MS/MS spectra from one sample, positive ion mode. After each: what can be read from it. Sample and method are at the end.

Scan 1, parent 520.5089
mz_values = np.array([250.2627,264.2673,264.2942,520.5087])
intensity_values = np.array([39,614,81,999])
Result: Composition C34H66NO2+; not identified further. RT = 6.8 min.
Annotated peaks: m/z 520.5087 C34H66NO2+ (precursor); m/z 264.2673 C18H34N+

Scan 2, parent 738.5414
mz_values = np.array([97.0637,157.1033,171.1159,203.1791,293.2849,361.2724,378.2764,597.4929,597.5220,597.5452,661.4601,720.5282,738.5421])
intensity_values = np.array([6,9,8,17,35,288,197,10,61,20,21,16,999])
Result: Ion C42H77NO7P+, likely [M+H]+ of C42H76NO7P; structure open. Likely class: Glycerophospholipids. RT = 7.0 min.
Annotated peaks: m/z 738.5421 C42H77NO7P+ (precursor); m/z 661.4601 C39H66O6P+; m/z 597.5220 C40H69O3+; m/z 378.2764 C19H41NO4P+; m/z 361.2724 C23H37O3+; m/z 293.2849 C20H37O+; m/z 203.1791 C15H23+

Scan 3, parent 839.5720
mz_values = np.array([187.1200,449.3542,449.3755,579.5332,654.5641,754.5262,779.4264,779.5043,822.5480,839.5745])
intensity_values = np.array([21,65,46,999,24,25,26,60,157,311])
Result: Unknown. RT = 5.7 min

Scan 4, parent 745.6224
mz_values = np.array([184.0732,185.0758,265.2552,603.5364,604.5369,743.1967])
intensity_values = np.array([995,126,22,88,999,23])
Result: Fragments are those of a sphingomyelin. Mass fits SM 37:1;O2, C42H85N2O6P, as [M+H]+. RT = 6.9 min.
Annotated peaks: m/z 184.0732 C5H15NO4P+

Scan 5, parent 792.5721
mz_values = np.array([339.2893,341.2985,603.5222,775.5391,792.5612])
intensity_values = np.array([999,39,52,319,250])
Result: Ion C42H83NO10P+, likely [M+NH4]+ of C42H79O10P; structure open. Likely class: Glycerophospholipids. RT = 5.5 min.
Annotated peaks: m/z 339.2893 C21H39O3+

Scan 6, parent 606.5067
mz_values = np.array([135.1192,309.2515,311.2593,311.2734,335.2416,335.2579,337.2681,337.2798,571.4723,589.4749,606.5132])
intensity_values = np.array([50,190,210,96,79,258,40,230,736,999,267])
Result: Lipid: DG 16:1_18:3 (C37H64O5, [M+NH4]+). RT = 6.8 min.
Annotated peaks: m/z 606.5132 C37H68NO5+ (precursor); m/z 571.4723 C37H63O4+; m/z 335.2579 C21H35O3+; m/z 311.2734 C23H35+; m/z 311.2593 C19H35O3+

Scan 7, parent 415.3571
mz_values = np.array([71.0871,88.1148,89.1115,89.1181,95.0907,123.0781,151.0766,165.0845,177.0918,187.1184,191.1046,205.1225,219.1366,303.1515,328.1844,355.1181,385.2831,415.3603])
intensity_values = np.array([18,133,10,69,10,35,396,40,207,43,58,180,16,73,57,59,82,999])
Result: No confident match or formula. RT = 6.5 min

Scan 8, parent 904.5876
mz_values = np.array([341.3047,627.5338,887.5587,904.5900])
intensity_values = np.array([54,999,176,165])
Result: Ion C47H87NO13P+, likely [M+NH4]+ of C47H83O13P; structure open. Likely class: Glycerophospholipids. RT = 5.8 min.
Annotated peaks: m/z 904.5900 C47H87NO13P+ (precursor); m/z 627.5338 C41H71O4+; m/z 341.3047 C21H41O3+

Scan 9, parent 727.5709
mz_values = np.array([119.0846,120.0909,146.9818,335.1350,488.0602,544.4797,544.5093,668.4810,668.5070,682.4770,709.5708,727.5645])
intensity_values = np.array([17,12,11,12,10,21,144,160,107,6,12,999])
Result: Unknown. RT = 6.1 min

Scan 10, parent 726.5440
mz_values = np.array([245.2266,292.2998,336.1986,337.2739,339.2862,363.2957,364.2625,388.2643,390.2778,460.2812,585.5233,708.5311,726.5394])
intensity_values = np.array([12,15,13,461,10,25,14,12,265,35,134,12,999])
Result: Lipid PE O-36:4 (C41H76NO7P, [M+H]+); chains and positions are not fixed. RT = 6.8 min.
Annotated peaks: m/z 726.5394 C41H77NO7P+ (precursor); m/z 585.5233 C39H69O3+; m/z 460.2812 C23H43NO6P+; m/z 337.2739 C21H37O3+

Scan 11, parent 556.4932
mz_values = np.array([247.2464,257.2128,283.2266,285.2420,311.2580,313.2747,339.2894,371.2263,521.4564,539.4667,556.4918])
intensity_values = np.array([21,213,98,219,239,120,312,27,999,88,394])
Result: Composition C33H66NO5+; not identified further. Likely class: Glycerolipids. RT = 6.8 min.
Annotated peaks: m/z 556.4918 C33H66NO5+ (precursor); m/z 539.4667 C33H63O5+; m/z 521.4564 C33H61O4+; m/z 339.2894 C21H39O3+; m/z 313.2747 C19H37O3+; m/z 311.2580 C19H35O3+; m/z 285.2420 C17H33O3+; m/z 283.2266 C17H31O3+; m/z 257.2128 C18H27N+•

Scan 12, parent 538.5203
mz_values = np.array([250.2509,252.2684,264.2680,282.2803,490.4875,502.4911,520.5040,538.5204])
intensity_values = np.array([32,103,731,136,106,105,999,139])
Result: Cer 18:1;O2/16:0, C34H67NO3, [M+H]+; ceramide by its class-specific fragments. Double-bond positions are not determined. RT = 6.8 min.
Annotated peaks: m/z 538.5204 C34H68NO3+ (precursor); m/z 282.2803 C18H36NO+; m/z 264.2680 C18H34N+; m/z 252.2684 C17H34N+

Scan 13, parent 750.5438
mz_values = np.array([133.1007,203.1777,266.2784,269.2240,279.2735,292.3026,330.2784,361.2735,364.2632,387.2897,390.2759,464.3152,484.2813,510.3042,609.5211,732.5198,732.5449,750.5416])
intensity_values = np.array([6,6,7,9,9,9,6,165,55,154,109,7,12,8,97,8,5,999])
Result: Ion C43H77NO7P+, likely [M+H]+ of C43H76NO7P; structure open. Likely class: Glycerophospholipids. RT = 6.7 min.
Annotated peaks: m/z 750.5416 C43H77NO7P+ (precursor); m/z 484.2813 C25H43NO6P+; m/z 464.3152 C23H47NO6P+; m/z 390.2759 C20H41NO4P+; m/z 387.2897 C25H39O3+; m/z 361.2735 C23H37O3+

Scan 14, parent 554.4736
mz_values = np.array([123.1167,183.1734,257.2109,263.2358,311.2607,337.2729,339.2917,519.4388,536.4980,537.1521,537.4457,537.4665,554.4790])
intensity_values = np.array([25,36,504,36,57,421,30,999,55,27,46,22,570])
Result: Ion C33H64NO5+, likely [M+NH4]+ of C33H60O5; structure open. Likely class: Glycerolipids. RT = 6.4 min.
Annotated peaks: m/z 554.4790 C33H64NO5+ (precursor); m/z 519.4388 C33H59O4+; m/z 337.2729 C21H37O3+; m/z 257.2109 C15H29O3+

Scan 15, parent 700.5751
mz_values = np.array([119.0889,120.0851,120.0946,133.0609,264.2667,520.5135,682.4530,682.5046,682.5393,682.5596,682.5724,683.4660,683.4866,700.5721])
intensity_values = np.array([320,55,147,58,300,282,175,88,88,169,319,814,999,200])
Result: Level 3: HexCer 18:1;O2/16:0 | C40H77NO8 | [M+H]+. Double-bond positions are not determined. RT = 6.1 min.
Annotated peaks: m/z 700.5721 C40H78NO8+ (precursor); m/z 682.5596 C40H76NO7+

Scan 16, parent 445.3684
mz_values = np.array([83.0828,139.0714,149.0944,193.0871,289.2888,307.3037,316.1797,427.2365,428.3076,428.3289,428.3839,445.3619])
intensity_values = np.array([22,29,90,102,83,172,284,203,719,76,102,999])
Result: No confident match or formula. RT = 6.8 min

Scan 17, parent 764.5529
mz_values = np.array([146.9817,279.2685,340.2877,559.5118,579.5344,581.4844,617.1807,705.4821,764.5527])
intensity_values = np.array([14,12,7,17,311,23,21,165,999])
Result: Unassigned. RT = 6.7 min

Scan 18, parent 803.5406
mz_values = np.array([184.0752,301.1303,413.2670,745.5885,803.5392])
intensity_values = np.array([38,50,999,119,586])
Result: Composition C48H76NaO8+; not identified further. Likely class: Steroids and steroid derivatives. RT = 6.7 min

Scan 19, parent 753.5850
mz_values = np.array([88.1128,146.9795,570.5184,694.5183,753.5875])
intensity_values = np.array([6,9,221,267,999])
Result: Lipid SM 36:1;O2 (C41H83N2O6P, [M+Na]+); chains and positions are not fixed. RT = 6.6 min.
Annotated peaks: m/z 753.5875 C41H83N2NaO6P+ (precursor); m/z 694.5183 C38H74NNaO6P+

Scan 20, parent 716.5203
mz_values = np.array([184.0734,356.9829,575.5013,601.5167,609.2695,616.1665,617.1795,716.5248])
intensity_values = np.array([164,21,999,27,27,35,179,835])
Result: Composition C39H75NO8P+; not identified further. Likely class: Glycerophospholipids. RT = 6.3 min.
Annotated peaks: m/z 716.5248 C39H75NO8P+ (precursor); m/z 575.5013 C37H67O4+; m/z 184.0734 C5H15NO4P+

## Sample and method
Method: QTOF positive mode
Run type: pooled QC
Data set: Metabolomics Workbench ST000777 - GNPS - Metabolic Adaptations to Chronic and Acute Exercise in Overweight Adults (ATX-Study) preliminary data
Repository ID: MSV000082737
